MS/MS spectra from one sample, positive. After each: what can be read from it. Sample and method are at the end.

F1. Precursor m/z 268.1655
268.1654, 66% [C13H22N3O3+ precursor]
227.1389, 4%
226.1548, 37% [C11H20N3O2+]
209.1283, 100% [C11H17N2O2+]
126.0914, 4% [C7H12NO+]
125.0711, 8% [C6H9N2O+]
84.0813, 6% [C5H10N+]
Which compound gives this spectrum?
The ion is C13H22N3O3+. Likely class: Carboxylic acids and derivatives. (p = 1.00). Retention time: 145 s.

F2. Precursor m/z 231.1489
231.1490, 100% [C14H19N2O+ precursor]
213.9228, 3%
183.1027, 3%
181.0971, 13%
153.1020, 2% [C8H13N2O+]
137.1074, 1%
125.0709, 3% [C6H9N2O+]
121.0650, 32% [C8H9O+]
111.0920, 37% [C6H11N2+]
93.0705, 1%
91.0547, 2% [C7H7+]
What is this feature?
The ion is C14H19N2O+. (p = 0.99). Retention time: 169 s.

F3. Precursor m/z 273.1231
273.1231, 100% [C15H17N2O3+ precursor]
255.1125, 19% [C15H15N2O2+]
255.0860, 1%
249.9288, 1%
249.9064, 1%
237.1021, 5% [C15H13N2O+]
231.8987, 2%
228.1422, 5%
227.1380, 1%
226.8935, 1%
225.1020, 3% [C14H13N2O+]
211.0857, 1% [C13H11N2O+]
209.1070, 3% [C14H13N2+]
208.8832, 2%
206.0821, 1%
195.0916, 16% [C13H11N2+]
186.1316, 2%
185.1288, 1%
183.0920, 1%
182.0838, 2%
168.1013, 1%
82.0657, 1%
What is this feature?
Ion C15H17N2O3+, likely [M+H]+ of C15H16N2O3; structure open. (p = 0.95). Retention time: 168 s.
Possible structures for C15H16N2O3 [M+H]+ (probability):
- OCC(O)C(O)Cc1nccc2c1[nH]c1ccccc12 (in silico) (0.19)
- 4-(9H-Pyrido[3,4-b]indol-1-yl)-1,2,4-butanetriol, OCC(O)CC(O)c1nccc2c1[nH]c1ccccc12 (0.04)
- something else (0.77)

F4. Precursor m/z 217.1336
217.1334, 100% [C13H17N2O+ precursor]
123.0919, 3% [C7H11N2+]
121.0649, 59% [C8H9O+]
97.0765, 67% [C5H9N2+]
93.0702, 4% [C7H9+]
91.0546, 2%
90.9769, 4%
80.9484, 11%
What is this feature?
The ion is C13H17N2O+. (p = 0.98). Retention time: 155 s.

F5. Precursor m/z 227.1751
227.1743, 51% [C12H23N2O2+ precursor]
209.1646, 33% [C12H21N2O+]
199.1440, 7% [C10H19N2O2+]
185.1283, 4% [C9H17N2O2+]
182.1177, 3%
114.0915, 5% [C6H12NO+]
100.1124, 100% [C6H14N+]
90.9771, 23%
86.0968, 6% [C5H12N+]
86.0605, 29% [C4H8NO+]
83.0861, 4%
Identity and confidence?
The ion is C12H23N2O2+. (p = 1.00). Retention time: 151 s.

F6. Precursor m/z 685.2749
524.1890, 6%
507.1866, 6%
506.1825, 65% [C28H28NO8+]
463.1261, 8% [C26H18F3N2O3+]
459.1453, 100%
418.1178, 7%
416.0891, 4%
400.1080, 49%
387.0981, 9%
370.1053, 5% [C21H15F3NO2+]
353.1040, 5%
341.0662, 7%
310.0840, 5% [C19H11F3N+]
299.0687, 22%
294.0283, 14%
281.0291, 13%
280.0266, 28%
253.0345, 14%
252.0315, 40% [C8H8F2NO6+]
249.0087, 7%
234.0210, 4%
205.9897, 17%
What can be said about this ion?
C36H40F3N2O8+ fits the precursor and fragments; [M+H]+ of C36H39F3N2O8. Structure not assigned. Retention time: 175 s.

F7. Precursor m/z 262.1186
245.0919, 100% [C13H13N2O3+]
203.0814, 69% [C11H11N2O2+]
198.1318, 6%
175.0865, 25% [C10H11N2O+]
158.0599, 3%
157.0761, 8% [C10H9N2+]
130.0652, 19% [C9H8N+]
91.0547, 17% [C7H7+]
90.9771, 10%
What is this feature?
The ion is C13H16N3O3+. (p = 1.00). Retention time: 150 s.

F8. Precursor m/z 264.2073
264.2068, 62% [C15H26N3O+ precursor]
226.1297, 3%
169.1339, 9% [C9H17N2O+]
155.0802, 3%
153.1390, 6% [C9H17N2+]
134.0965, 99% [C9H12N+]
126.0915, 20% [C7H12NO+]
120.0812, 17% [C8H10N+]
112.0760, 100% [C6H10NO+]
108.0812, 20% [C7H10N+]
Best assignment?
The ion is C15H26N3O+. (p = 0.96). Retention time: 123 s.

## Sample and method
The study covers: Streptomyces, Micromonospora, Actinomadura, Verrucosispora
MS platform: Q Exactive
Preparation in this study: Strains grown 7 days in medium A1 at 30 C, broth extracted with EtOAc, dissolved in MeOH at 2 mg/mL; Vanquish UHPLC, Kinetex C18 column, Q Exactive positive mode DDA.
Medium: medium A1
Strain: PTE-077
Time: 7 days
Method: Q Exactive, C18, positive mode
Extract: ethyl acetate
Material: bacterial culture crude extract
Title: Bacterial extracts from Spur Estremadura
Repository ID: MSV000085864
